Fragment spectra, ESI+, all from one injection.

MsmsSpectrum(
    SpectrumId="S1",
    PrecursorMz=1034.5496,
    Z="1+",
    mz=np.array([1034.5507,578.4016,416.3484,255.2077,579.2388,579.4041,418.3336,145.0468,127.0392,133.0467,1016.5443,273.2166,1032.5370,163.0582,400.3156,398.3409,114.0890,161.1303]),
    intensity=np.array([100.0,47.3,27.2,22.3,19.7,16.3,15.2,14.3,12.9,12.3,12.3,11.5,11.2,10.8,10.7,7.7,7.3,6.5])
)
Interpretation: [M+H]+ of C50H83NO21: Tomatine, CC1CCC2(NC1)OC1CC3C4CCC5CC(OC6OC(CO)C(OC7OC(CO)C(O)C(OC8OCC(O)C(O)C8O)C7OC7OC(CO)C(O)C(O)C7O)C(O)C6O)CCC5(C)C4CCC3(C)C1C2C, or an isomer much like it. Class: Steroids and steroid derivatives. Retention time: 3.2 min.
Ranked candidates for C50H83NO21 [M+H]+: Tomatine, CC1CCC2(NC1)OC1CC3C4CCC5CC(OC6OC(CO)C(OC7OC(CO)C(O)C(OC8OCC(O)C(O)C8O)C7OC7OC(CO)C(O)C(O)C7O)C(O)C6O)CCC5(C)C4CCC3(C)C1C2C, p=0.44; CC1CCC2(NC1)OC1CC3C4CCC5CC(OC6OC(CO)C(OC7OC(CO)C(OC8OCC(O)C(O)C8O)C(O)C7OC7OC(CO)C(O)C(O)C7O)C(O)C6O)CCC5(C)C4CCC3(C)C1C2C, p=0.07; other, p=0.49
Assigned peaks: 1034.5507 C50H84NO21+ precursor; 579.2388 C29H39O12+; 578.4016 C33H56NO7+; 416.3484 C27H46NO2+; 400.3156 C26H42NO2+; 255.2077 C19H27+; 163.0582 C6H11O5+; 161.1303 C12H17+

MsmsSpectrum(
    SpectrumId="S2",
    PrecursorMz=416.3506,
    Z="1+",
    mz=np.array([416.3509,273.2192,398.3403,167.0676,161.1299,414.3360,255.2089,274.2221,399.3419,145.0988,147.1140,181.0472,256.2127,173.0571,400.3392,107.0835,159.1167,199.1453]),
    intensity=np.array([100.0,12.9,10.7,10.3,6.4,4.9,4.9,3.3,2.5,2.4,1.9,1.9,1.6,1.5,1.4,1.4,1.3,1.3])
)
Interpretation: Ion formula C27H46NO2+; adduct and structure open. Class: Steroids and steroid derivatives. May be an in-source fragment. Retention time: 3.2 min.
Assigned peaks: 416.3509 C27H46NO2+ precursor; 398.3403 C27H44NO+ (H2O lost); 273.2192 C19H29O+; 255.2089 C19H27+; 199.1453 C15H19+; 173.0571 C11H9O2+; 161.1299 C12H17+; 145.0988 C11H13+; 107.0835 C8H11+

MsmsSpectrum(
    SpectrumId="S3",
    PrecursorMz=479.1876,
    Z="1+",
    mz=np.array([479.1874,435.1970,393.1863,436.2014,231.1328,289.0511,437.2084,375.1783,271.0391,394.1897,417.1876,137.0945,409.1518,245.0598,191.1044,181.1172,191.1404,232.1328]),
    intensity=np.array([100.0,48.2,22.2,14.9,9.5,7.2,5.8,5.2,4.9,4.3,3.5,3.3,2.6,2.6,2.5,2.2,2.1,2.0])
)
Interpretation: C22H32NaO10+; most likely C22H32O10 as [M+Na]+. No structure assigned. Retention time: 3.2 min.
Ranked candidates for C22H32O10 [M+Na]+: CC1=CC(=O)CC(C)(C)C1C=CC(C)OC1OC(COC(=O)CC(=O)O)C(O)C(O)C1O (in silico), p=0.19; other, p=0.81
Assigned peaks: 479.1874 C22H32NaO10+ precursor; 435.1970 C21H32NaO8+ (CO2 lost); 375.1783 C21H27O6+; 271.0391 C9H12NaO8+; 245.0598 C8H14NaO7+; 231.1328 C13H20NaO2+; 191.1404 C13H19O+; 191.1044 C12H15O2+; 181.1172 C9H18NaO2+; 137.0945 C9H13O+

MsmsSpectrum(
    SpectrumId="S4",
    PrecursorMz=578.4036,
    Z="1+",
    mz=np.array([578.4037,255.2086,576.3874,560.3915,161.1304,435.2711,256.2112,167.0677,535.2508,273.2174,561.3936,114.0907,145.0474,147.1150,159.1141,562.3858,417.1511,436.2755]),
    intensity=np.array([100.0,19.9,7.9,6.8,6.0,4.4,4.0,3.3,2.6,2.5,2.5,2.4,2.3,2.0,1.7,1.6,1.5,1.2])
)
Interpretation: Ion formula C33H56NO7+; adduct and structure open. Class: Steroids and steroid derivatives. Retention time: 3.2 min.
Assigned peaks: 578.4037 C33H56NO7+ precursor; 560.3915 C33H54NO6+ (H2O lost); 435.2711 C25H39O6+; 273.2174 C19H29O+; 255.2086 C19H27+; 167.0677 C9H11O3+; 161.1304 C12H17+; 147.1150 C11H15+; 145.0474 C6H9O4+; 114.0907 C6H12NO+

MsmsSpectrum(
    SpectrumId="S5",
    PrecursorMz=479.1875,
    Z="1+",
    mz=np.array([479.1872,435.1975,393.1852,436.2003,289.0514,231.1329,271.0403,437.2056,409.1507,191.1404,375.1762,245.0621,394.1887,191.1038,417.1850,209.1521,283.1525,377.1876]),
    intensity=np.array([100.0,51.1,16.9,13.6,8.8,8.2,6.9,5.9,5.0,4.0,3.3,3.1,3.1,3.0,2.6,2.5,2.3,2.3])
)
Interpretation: C22H32NaO10+; most likely C22H32O10 as [M+Na]+. No structure assigned. Retention time: 3.2 min.
Ranked candidates for C22H32O10 [M+Na]+: CC1=CC(=O)CC(C)(C)C1C=CC(C)OC1OC(COC(=O)CC(=O)O)C(O)C(O)C1O (in silico), p=0.19; other, p=0.81
Assigned peaks: 479.1872 C22H32NaO10+ precursor; 435.1975 C21H32NaO8+ (CO2 lost); 417.1850 C21H30NaO7+ (CH2O3 lost); 393.1852 C19H30NaO7+ (C3H2O3 lost); 377.1876 C19H30NaO6+; 283.1525 C15H23O5+; 271.0403 C9H12NaO8+; 231.1329 C13H20NaO2+; 209.1521 C13H21O2+; 191.1404 C13H19O+

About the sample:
Source: Solanum lycopersicum
Mass spectrometer: maXis
Sample metadata: method: maXis QTOF, C18, positive mode; material: petiole
Dataset: 3D Nightshade MaXis
Repository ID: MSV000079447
